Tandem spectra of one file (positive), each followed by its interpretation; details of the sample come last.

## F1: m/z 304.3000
91.0542 <46> <C7H7+>
95.0854 <1>
212.2374 <27> <C14H30N+ (C7H8 lost)>
244.1417 <1>
304.3000 <100> <C21H38N+ precursor>
ID: Benzododecinium, CCCCCCCCCCCC[N+](C)(C)Cc1ccccc1 or a close isomer (C21H38N, [M]+). Likely class: Benzene and substituted derivatives. Retention 10.1 min.
Structure candidates for C21H38N [M]+, most likely first: Benzododecinium, CCCCCCCCCCCC[N+](C)(C)Cc1ccccc1, p=97%; not listed, p=3%

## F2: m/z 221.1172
79.0544 <4> <C6H7+>
81.0699 <2>
91.0545 <3>
95.0491 <1>
95.0851 <2>
105.0696 <4>
107.0856 <2>
109.0646 <1>
109.1010 <3>
119.0857 <5> <C9H11+>
121.0647 <2>
121.1008 <3>
123.0802 <2>
133.0643 <2>
133.1012 <7> <C10H13+ (C3H4O3 lost)>
137.0598 <12> <C8H9O2+ (C5H8O lost)>
137.0963 <2>
147.0805 <3>
147.1167 <4>
151.0750 <2>
151.1124 <2>
159.0803 <1>
161.0601 <2>
161.0961 <100> <C11H13O+ (C2H4O2 lost)>
161.1329 <4>
162.1030 <2>
163.1121 <3>
165.0546 <63> <C9H9O3+ (C4H8 lost)>
165.0908 <5> <C10H13O2+ (C3H4O lost)>
165.1272 <3>
175.1118 <25> <C12H15O+ (CH2O2 lost)>
179.1065 <58> <C11H15O2+ (C2H2O lost)>
193.1225 <4>
203.1064 <24> <C13H15O2+ (H2O lost)>
203.1428 <1>
221.1171 <60> <C13H17O3+ precursor>
ID: Ion formula C13H17O3+; adduct and structure open. Retention 10.4 min.

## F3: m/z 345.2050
81.0700 <12> <C6H9+>
83.0857 <10> <C6H11+>
88.0758 <14>
91.0543 <6> <C7H7+>
93.0700 <8> <C7H9+>
95.0856 <19> <C7H11+>
97.1013 <10> <C7H13+>
105.0702 <6> <C8H9+>
109.1014 <12> <C8H13+>
111.0808 <9> <C7H11O+>
119.0856 <9> <C9H11+>
121.1012 <8> <C9H13+>
123.0803 <8> <C8H11O+>
133.1012 <7> <C10H13+>
135.1170 <6> <C10H15+>
145.1006 <11> <C11H13+>
157.1016 <7> <C12H13+>
169.1020 <8> <C13H13+>
171.1166 <10> <C13H15+>
211.1125 <9> <C15H15O+>
225.1635 <11> <C17H21+>
241.1227 <8> <C16H17O2+>
263.2022 <7>
267.1744 <11> <C19H23O+ (C2H6O3 lost)>
284.2662 <8>
285.1536 <7>
285.1848 <20> <C19H25O2+ (C2H4O2 lost)>
295.1707 <8>
295.2276 <6>
296.2306 <9>
299.1660 <11>
299.1985 <9>
301.2137 <17>
313.1796 <25> <C20H25O3+ (CH4O lost)>
327.1960 <18> <C21H27O3+ (H2O lost)>
345.2045 <100> <C21H29O4+ precursor>
ID: Ion formula C21H29O4+; adduct and structure open. Retention 10.3 min.

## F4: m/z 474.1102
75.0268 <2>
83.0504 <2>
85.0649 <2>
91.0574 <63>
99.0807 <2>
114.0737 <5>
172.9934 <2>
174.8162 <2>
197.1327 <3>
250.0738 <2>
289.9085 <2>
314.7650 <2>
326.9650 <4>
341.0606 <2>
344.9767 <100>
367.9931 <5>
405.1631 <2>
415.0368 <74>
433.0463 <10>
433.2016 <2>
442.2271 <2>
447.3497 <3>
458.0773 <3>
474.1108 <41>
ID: Unassigned. Retention 10.2 min.

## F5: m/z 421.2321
120.9662 <1>
141.0883 <2> <C6H14NaO2+>
146.9817 <36> <C2H5NaO4P+>
164.9928 <1>
188.0083 <1>
203.0443 <7> <C6H13NaO4P+>
221.0550 <12> <C6H15NaO5P+>
321.1438 <33> <C12H27NaO6P+>
421.2325 <100> <C18H39NaO7P+ precursor>
ID: Ion C18H39NaO7P+, likely [M+Na]+ of C18H39O7P; structure open. Likely class: Organic phosphoric acids and derivatives. Retention 10.4 min.
Structure candidates for C18H39O7P [M+Na]+, most likely first: Tri(butoxyethyl)phosphate, CCCCOCCOP(=O)(OCCOCCCC)OCCOCCCC, p=17%; not listed, p=83%

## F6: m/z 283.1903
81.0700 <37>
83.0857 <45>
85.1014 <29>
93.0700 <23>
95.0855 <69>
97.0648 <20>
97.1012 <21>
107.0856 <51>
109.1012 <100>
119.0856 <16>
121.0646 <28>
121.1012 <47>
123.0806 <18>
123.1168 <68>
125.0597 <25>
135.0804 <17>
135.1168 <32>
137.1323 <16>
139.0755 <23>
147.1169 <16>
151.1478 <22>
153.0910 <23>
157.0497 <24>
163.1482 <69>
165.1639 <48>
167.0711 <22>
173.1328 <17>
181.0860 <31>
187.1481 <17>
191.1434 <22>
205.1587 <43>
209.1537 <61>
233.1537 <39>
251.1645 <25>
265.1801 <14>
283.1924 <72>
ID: Unknown. Retention 10.2 min.

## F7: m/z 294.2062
87.0442 <2>
115.1115 <2>
161.0961 <38> <C11H13O+>
163.0752 <2>
165.0546 <19> <C9H9O3+>
175.1118 <10> <C12H15O+>
179.1066 <9> <C11H15O2+>
184.8890 <2>
203.1065 <41>
219.1373 <2>
221.1173 <100> <C13H17O3+ (C4H11N lost)>
277.1777 <3>
294.2083 <1> <C17H28NO3+ precursor>
ID: Ion formula C17H28NO3+; adduct and structure open. Likely class: Benzene and substituted derivatives. Retention 10.4 min.

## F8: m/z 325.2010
111.0441 <5> <C6H7O2+>
115.0390 <3>
125.0599 <2>
153.0548 <9> <C8H9O3+>
163.0395 <1>
163.1115 <2>
181.0495 <6> <C9H9O4+>
181.1224 <3>
191.1067 <6> <C12H15O2+>
209.1173 <100> <C12H17O3+>
219.1017 <3>
237.1123 <90> <C13H17O4+ (C5H12O lost)>
251.1266 <3>
269.1385 <19> <C14H21O5+ (C4H8 lost)>
293.1754 <8> <C17H25O4+ (CH4O lost)>
325.2009 <5> <C18H29O5+ precursor>
ID: Ion formula probably C18H29O5+. Retention 10.1 min.

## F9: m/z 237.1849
81.0700 <1>
83.0493 <3>
83.0857 <48> <C6H11+>
93.0700 <2>
95.0856 <5> <C7H11+>
97.0650 <3>
97.1012 <1>
99.0439 <1>
107.0854 <2>
109.1012 <3>
111.0804 <1>
119.0855 <1>
121.1012 <20> <C9H13+>
123.0805 <3>
123.1169 <2>
125.0598 <36> <C7H9O2+>
127.1116 <1>
135.1169 <5> <C10H15+>
137.0961 <9> <C9H13O+>
139.0752 <1>
139.1118 <14> <C9H15O+ (C6H10O lost)>
145.1012 <1>
149.1324 <1>
153.1275 <2>
155.1068 <2>
163.1119 <4>
167.1067 <1>
179.1431 <1>
181.1223 <100> <C11H17O2+ (C4H8 lost)>
191.1792 <2>
195.1744 <2>
219.1749 <2>
237.1849 <23> <C15H25O2+ precursor>
ID: Ion C15H25O2+, likely [M+H]+ of C15H24O2; structure open. Likely class: Prenol lipids. Retention 10.2 min.
Structure candidates for C15H24O2 [M+H]+, most likely first: BHT-OH, CC1(O)C=C(C(C)(C)C)C(=O)C(C(C)(C)C)=C1, p=10%; not listed, p=90%

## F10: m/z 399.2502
83.0856 <29> <C6H11+>
98.9841 <18> <H4O4P+>
101.0961 <37> <C6H13O+ (*CCOCCCC)>
124.9997 <6> <C2H6O4P+>
142.1224 <2>
143.0103 <19> <C2H8O5P+>
199.0728 <100> <C6H16O5P+>
225.0884 <2> <C8H18O5P+>
243.0990 <3> <C8H20O6P+>
299.1616 <36> <C12H28O6P+ (*OP(=O)(OCCOCCCC)OCCOCCCC)>
358.1502 <4>
399.2556 <5>
ID: Putatively Tri(butoxyethyl)phosphate (C18H39O7P, [M+H]+): CCCCOCCOP(=O)(OCCOCCCC)OCCOCCCC. Compound class: Organic acids and derivatives > Organic phosphoric acids and derivatives. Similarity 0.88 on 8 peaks. Retention 10.4 min.

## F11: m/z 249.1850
79.0544 <3>
93.0702 <3>
95.0495 <3>
95.0857 <3>
105.0701 <3>
107.0858 <5> <C8H11+>
109.1014 <2>
117.0699 <4> <C9H9+>
118.0777 <3>
119.0856 <4> <C9H11+>
121.1014 <4>
123.0803 <3>
131.0861 <3>
133.0649 <6> <C9H9O+>
133.1014 <6> <C10H13+>
135.1171 <3>
137.0601 <2>
137.0964 <4> <C9H13O+>
145.1012 <2>
147.0804 <3>
147.1170 <3>
150.0678 <6>
157.1019 <3>
161.0962 <100> <C11H13O+ (C5H12O lost)>
173.1328 <8> <C13H17+ (C3H8O2 lost)>
175.1123 <4>
175.1487 <3>
176.1198 <12> <C12H16O+•>
189.1279 <5> <C13H17O+ (C3H8O lost)>
189.1642 <3>
191.1433 <3>
193.1228 <2>
217.1236 <2>
217.1589 <5> <C15H21O+ (CH4O lost)>
231.1742 <2>
249.1849 <26> <C16H25O2+ precursor>
ID: Ion formula probably C16H25O2+. Retention 10.3 min.

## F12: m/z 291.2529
81.0699 <2>
83.0858 <4>
85.1013 <26> <C6H13+>
89.0597 <100>
93.0700 <2>
95.0855 <4>
105.0701 <2>
107.0704 <4> <C4H11O3+>
107.0851 <2>
109.0652 <2>
109.1013 <3>
119.0858 <3>
121.1004 <3>
130.0862 <2>
131.0857 <3>
133.0859 <16>
133.1013 <3>
143.0854 <2>
145.1011 <2>
147.1167 <4>
151.0966 <24> <C6H15O4+>
157.1014 <4>
159.1171 <2>
161.0961 <2>
161.1325 <3>
171.1159 <2>
173.1327 <3>
175.0756 <2>
185.1313 <2>
199.1491 <2>
231.1376 <2>
231.1745 <4>
249.1848 <3>
259.1715 <3>
273.1852 <4>
273.2216 <4>
ID: Ion C16H35O4+, likely [M+H]+ of C16H34O4; structure open. Likely class: Organooxygen compounds. Retention 10.4 min.
Structure candidates for C16H34O4 [M+H]+, most likely first: 2-[2-(2-decoxyethoxy)ethoxy]ethanol, CCCCCCCCCCOCCOCCOCCO, p=30%; 2-[2-[2-(8-methylnonoxy)ethoxy]ethoxy]ethanol, CC(C)CCCCCCCOCCOCCOCCO, p=16%; 2-[2-[2-(7-methylnonoxy)ethoxy]ethoxy]ethanol, CCC(C)CCCCCCOCCOCCOCCO, p=6%; 2-[2-[2-(3-methylnonoxy)ethoxy]ethoxy]ethanol, CCCCCCC(C)CCOCCOCCOCCO, p=6%; not listed, p=42%

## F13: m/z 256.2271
79.0544 <9> <C6H7+>
81.0700 <67> <C6H9+>
83.0856 <49> <C6H11+>
85.0649 <6> <C5H9O+>
91.0542 <6> <C7H7+>
93.0699 <13> <C7H9+>
95.0855 <100> <C7H11+>
97.0649 <8> <C6H9O+>
97.1012 <61> <C7H13+>
99.0804 <6> <C6H11O+>
105.0699 <7> <C8H9+>
107.0855 <16> <C8H11+>
109.1012 <51> <C8H13+>
111.0805 <5> <C7H11O+>
111.1168 <25> <C8H15+>
119.0856 <15> <C9H11+>
121.1012 <43> <C9H13+>
123.1168 <27> <C9H15+>
125.0961 <12> <C8H13O+>
125.1324 <5> <C9H17+>
133.1012 <24> <C10H13+>
135.1167 <14> <C10H15+>
137.0960 <9> <C9H13O+>
137.1324 <15> <C10H17+>
139.1117 <19> <C9H15O+>
147.1168 <25>
151.1118 <11>
161.1326 <12> <C12H17+ (C3H13NO2 lost)>
165.1276 <12>
179.1433 <5> <C12H19O+ (C3H11NO lost)>
179.1795 <9> <C13H23+ (C2H7NO2 lost)>
203.1795 <54> <C15H23+ (2 H2O + NH3 lost)>
221.1902 <32> <C15H25O+ (H2O + NH3 lost)>
238.2162 <6> <C15H28NO+ (H2O lost)>
239.2009 <8> <C15H27O2+ (NH3 lost)>
256.2274 <22> <C15H30NO2+ precursor>
ID: Ion formula C15H30NO2+; adduct and structure open. Retention 10.2 min.

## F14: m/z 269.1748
79.0546 <6> <C6H7+>
81.0700 <12> <C6H9+>
83.0856 <7> <C6H11+>
85.0650 <6> <C5H9O+>
93.0701 <8> <C7H9+>
95.0856 <12> <C7H11+>
97.0652 <8> <C6H9O+>
97.1012 <5> <C7H13+>
107.0855 <11> <C8H11+>
109.1012 <14> <C8H13+>
111.0804 <11> <C7H11O+>
121.1012 <9> <C9H13+>
123.0804 <9> <C8H11O+>
123.1167 <12> <C9H15+>
125.0233 <22> <C6H5O3+>
125.0599 <6> <C7H9O2+>
125.0966 <10> <C8H13O+>
133.1016 <8> <C10H13+>
135.0811 <6> <C9H11O+>
135.1169 <9> <C10H15+>
137.1332 <6> <C10H17+>
145.1016 <6> <C11H13+>
147.1166 <9> <C11H15+>
149.0965 <6> <C10H13O+>
149.1326 <8> <C11H17+>
153.0912 <25> <C9H13O2+>
157.0493 <16> <C7H9O4+>
159.1167 <6> <C12H15+>
167.1072 <6> <C10H15O2+>
181.0858 <64> <C10H13O3+ (C5H12O lost)>
195.1014 <21> <C11H15O3+ (C4H10O lost)>
209.0971 <6>
213.1120 <100> <C11H17O4+ (C4H8 lost)>
237.0903 <8>
251.2004 <20>
269.1756 <8> <C15H25O4+ precursor>
ID: Ion formula C15H25O4+; adduct and structure open. Retention 10.1 min.

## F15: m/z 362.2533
81.0699 <5> <C6H9+>
83.0493 <11> <C5H7O+>
83.0855 <8> <C6H11+>
93.0698 <4> <C7H9+>
95.0854 <6> <C7H11+>
97.0648 <13> <C6H9O+>
101.0598 <23> <C5H9O2+>
107.0853 <8> <C8H11+>
109.1008 <4> <C8H13+>
111.0440 <100> <C6H7O2+>
111.0803 <8> <C7H11O+>
115.0753 <59> <C6H11O2+>
121.1012 <3>
125.0960 <4> <C8H13O+>
129.0546 <60> <C6H9O3+>
129.0909 <14> <C7H13O2+>
133.1010 <3>
135.1169 <29> <C10H15+>
143.0702 <56> <C7H11O3+>
143.1067 <12> <C8H15O2+>
147.0654 <23> <C6H11O4+>
153.1273 <46> <C10H17O+>
161.0808 <85> <C7H13O4+>
179.1071 <4>
185.1534 <33> <C11H21O2+>
193.1225 <3>
203.1637 <5> <C11H23O3+>
281.1743 <16> <C16H25O4+ (C2H11NO2 lost)>
285.1848 <3>
295.1924 <3>
299.1854 <11> <C16H27O5+ (C2H9NO lost)>
303.2312 <3>
313.2035 <15>
321.2028 <4>
331.2108 <23> <C17H31O6+ (CH5N lost)>
345.2057 <3>
ID: Ion C18H36NO6+, likely [M+NH4]+ of C18H32O6; structure open. Likely class: Fatty Acyls. Retention 10.5 min.

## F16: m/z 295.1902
81.0701 <5> <C6H9+>
90.9767 <30>
93.0700 <3>
95.0856 <6> <C7H11+>
107.0854 <4>
109.1013 <4> <C8H13+>
111.0442 <4>
115.0392 <3>
119.0854 <4>
121.1012 <6> <C9H13+>
123.0420 <3>
123.0805 <16> <C8H11O+>
133.1013 <4> <C10H13+>
135.1167 <3>
137.0960 <5> <C9H13O+>
137.1322 <3>
149.0965 <3>
149.1326 <4>
153.0543 <5> <C8H9O3+>
158.9641 <11>
161.0963 <3>
161.1324 <3>
165.0910 <100> <C10H13O2+>
179.1064 <6> <C11H15O2+>
179.1432 <8> <C12H19O+>
189.0909 <4>
207.1015 <43> <C12H15O3+ (C5H12O lost)>
219.0567 <5>
221.1536 <65> <C14H21O2+ (C3H6O2 lost)>
225.1117 <4> <C12H17O4+ (C5H10 lost)>
235.1692 <6> <C15H23O2+ (C2H4O2 lost)>
239.1279 <67> <C13H19O4+ (C4H8 lost)>
263.1641 <12> <C16H23O3+ (CH4O lost)>
263.2000 <3>
277.2159 <6>
295.1912 <40> <C17H27O4+ precursor>
ID: Ion C17H27O4+, likely [M+H]+ of C17H26O4; structure open. Retention 10.4 min.

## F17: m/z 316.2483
81.0701 <3>
83.0858 <2>
85.0650 <4>
93.0699 <2>
95.0856 <6> <C7H11+>
97.1012 <3>
99.0804 <3>
107.0855 <3>
109.0647 <3>
109.1012 <3>
111.1171 <3>
113.0600 <2>
113.0962 <2>
119.0858 <2>
121.1010 <3>
123.0804 <6> <C8H11O+>
123.1170 <2>
125.0960 <2>
129.0539 <2>
133.1012 <3>
135.1172 <2>
137.0962 <10> <C9H13O+>
141.0913 <3>
147.1168 <2>
151.1118 <4> <C10H15O+>
159.1165 <2>
165.1277 <2>
203.1799 <5> <C15H23+>
221.1901 <8> <C15H25O+ (C2H9NO3 lost)>
231.1745 <3>
239.2006 <6> <C15H27O2+ (C2H7NO2 lost)>
249.1850 <47> <C16H25O2+ (CH9NO2 lost)>
267.1957 <100> <C16H27O3+ (CH7NO lost)>
281.2112 <12> <C17H29O3+ (H2O + NH3 lost)>
285.2077 <5>
299.2218 <2>
ID: Ion formula C17H34NO4+; adduct and structure open. Retention 10.2 min.

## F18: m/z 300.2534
81.0701 <14> <C6H9+>
83.0857 <10> <C6H11+>
85.1013 <4> <C6H13+>
93.0700 <5> <C7H9+>
95.0856 <13> <C7H11+>
97.0648 <3>
97.1013 <8> <C7H13+>
107.0855 <5> <C8H11+>
109.1012 <12> <C8H13+>
111.1169 <3>
114.0916 <2>
121.1012 <9> <C9H13+>
123.1168 <7> <C9H15+>
124.1118 <3>
125.0962 <3>
130.1589 <2>
133.1013 <3>
135.1169 <11> <C10H15+>
138.1279 <4> <C9H16N+>
139.1120 <2>
149.1327 <8> <C11H17+>
152.1435 <6> <C10H18N+>
163.1483 <3>
166.1588 <7> <C11H20N+>
180.1747 <3>
205.1951 <11> <C15H25+ (C2H9NO3 lost)>
215.1796 <2>
222.1943 <3>
222.2216 <13> <C15H28N+ (C2H6O3 lost)>
223.2055 <6> <C15H27O+ (C2H7NO2 lost)>
232.2060 <3>
240.2320 <5> <C15H30NO+ (C2H4O2 lost)>
250.2170 <2>
268.2273 <100> <C16H30NO2+ (CH4O lost)>
282.2787 <4>
300.2510 <3> <C17H34NO3+ precursor>
ID: Ion C17H34NO3+, likely [M+H]+ of C17H33NO3; structure open. Retention 10.3 min.

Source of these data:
Source given for the study: environmental samples
Mass spectrometer: Q Exactive
Material: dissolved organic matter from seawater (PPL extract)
Extract: solid phase extraction (PPL), methanol
Setting: Station M
Method: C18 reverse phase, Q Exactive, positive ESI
Study: Lab ETNP 2017 and 2018
